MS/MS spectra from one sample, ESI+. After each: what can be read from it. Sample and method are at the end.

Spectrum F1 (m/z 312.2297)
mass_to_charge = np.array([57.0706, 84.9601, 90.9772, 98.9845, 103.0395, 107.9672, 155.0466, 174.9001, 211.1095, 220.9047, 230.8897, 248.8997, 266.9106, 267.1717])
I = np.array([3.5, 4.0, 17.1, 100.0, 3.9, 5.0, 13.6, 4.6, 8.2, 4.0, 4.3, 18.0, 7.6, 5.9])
ion = ["", "", "", "C2H4KO2+", "", "", "C6H12KO2+", "", "C10H20KO2+", "", "", "", "", "C14H28KO2+"]
ID: Ion formula C16H35KNO2+; adduct and structure open. This ion alone may not settle the call. Retention time: 315 s.

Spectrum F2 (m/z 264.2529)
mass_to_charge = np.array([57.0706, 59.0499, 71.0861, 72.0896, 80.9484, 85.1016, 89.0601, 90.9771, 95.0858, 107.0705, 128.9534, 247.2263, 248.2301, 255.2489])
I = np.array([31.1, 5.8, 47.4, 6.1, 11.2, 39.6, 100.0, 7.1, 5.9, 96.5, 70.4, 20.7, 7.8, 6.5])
ion = ["C4H9+", "C3H7O+", "C5H11+", "", "", "C6H13+", "", "", "C7H11+", "C4H11O3+", "", "C14H31O3+", "", ""]
ID: Likely formula C14H30O3 ([M+NH4]+, ion C14H34NO3+). Class: Organooxygen compounds. Retention time: 322 s.
Ranked candidates for C14H30O3 [M+NH4]+: 2-(2-decoxyethoxy)ethanol, CCCCCCCCCCOCCOCCO, p=40%; 2-[2-(8-methylnonoxy)ethoxy]ethanol, CC(C)CCCCCCCOCCOCCO, p=9%; 2-[2-(7-methylnonoxy)ethoxy]ethanol, CCC(C)CCCCCCOCCOCCO, p=4%; 2-[2-(3-methylnonoxy)ethoxy]ethanol, CCCCCCC(C)CCOCCOCCO, p=3%; other, p=44%

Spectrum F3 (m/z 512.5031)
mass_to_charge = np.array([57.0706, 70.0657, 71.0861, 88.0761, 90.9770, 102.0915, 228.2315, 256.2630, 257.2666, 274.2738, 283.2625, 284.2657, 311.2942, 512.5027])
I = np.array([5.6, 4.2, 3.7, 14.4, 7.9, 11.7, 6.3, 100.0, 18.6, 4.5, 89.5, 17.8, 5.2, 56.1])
ion = ["C4H9+", "C4H8N+", "", "C4H10NO+", "", "C5H12NO+", "", "C16H34NO+", "", "C16H36NO2+", "", "", "C20H39O2+", "C32H66NO3+ (precursor)"]
ID: Ion formula C32H66NO3+; adduct and structure open. Retention time: 403 s.

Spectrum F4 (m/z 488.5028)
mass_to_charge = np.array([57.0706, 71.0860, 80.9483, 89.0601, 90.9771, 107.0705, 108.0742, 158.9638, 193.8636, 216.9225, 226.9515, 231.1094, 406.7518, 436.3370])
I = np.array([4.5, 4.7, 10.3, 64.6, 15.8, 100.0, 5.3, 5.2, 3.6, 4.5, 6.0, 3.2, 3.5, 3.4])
ion = ["C4H9+", "C5H11+", "", "", "", "C4H11O3+", "", "", "", "", "", "", "", ""]
ID: Likely formula C30H62O3 ([M+NH4]+, ion C30H66NO3+). Retention time: 416 s.
Ranked candidates for C30H62O3 [M+NH4]+: CCCCCCCCCCCCCCCCCCCCCCCCCCOCCOCCO (in silico), p=16%; other, p=84%

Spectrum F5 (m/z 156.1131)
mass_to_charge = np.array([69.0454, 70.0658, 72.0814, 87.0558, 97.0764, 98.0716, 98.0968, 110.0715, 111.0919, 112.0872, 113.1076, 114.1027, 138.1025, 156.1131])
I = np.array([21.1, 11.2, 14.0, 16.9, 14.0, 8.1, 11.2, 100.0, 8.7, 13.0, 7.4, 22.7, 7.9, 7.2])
ion = ["C3H5N2+", "C4H8N+", "C4H10N+", "C3H7N2O+", "C5H9N2+", "C4H8N3+", "C6H12N+", "C5H8N3+", "C6H11N2+", "C5H10N3+", "C6H13N2+", "C5H12N3+", "C7H12N3+", "C7H14N3O+ (precursor)"]
ID: Ion formula C7H14N3O+; adduct and structure open. Retention time: 442 s.

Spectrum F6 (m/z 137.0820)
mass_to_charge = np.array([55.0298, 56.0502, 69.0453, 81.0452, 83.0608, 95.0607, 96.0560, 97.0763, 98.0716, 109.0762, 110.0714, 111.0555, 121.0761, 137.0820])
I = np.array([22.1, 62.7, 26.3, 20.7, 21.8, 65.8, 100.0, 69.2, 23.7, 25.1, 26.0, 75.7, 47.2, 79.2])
ion = ["C2H3N2+", "C3H6N+", "C3H5N2+", "C4H5N2+", "C4H7N2+", "C5H7N2+", "C4H6N3+", "C5H9N2+", "C4H8N3+", "", "C5H8N3+", "", "", "C6H9N4+ (precursor)"]
ID: Ion formula C6H9N4+; adduct and structure open. Retention time: 459 s.

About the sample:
Mass spectrometer: Q Exactive
Sample: run type: blank
Title: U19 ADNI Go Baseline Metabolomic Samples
Keywords: plasma
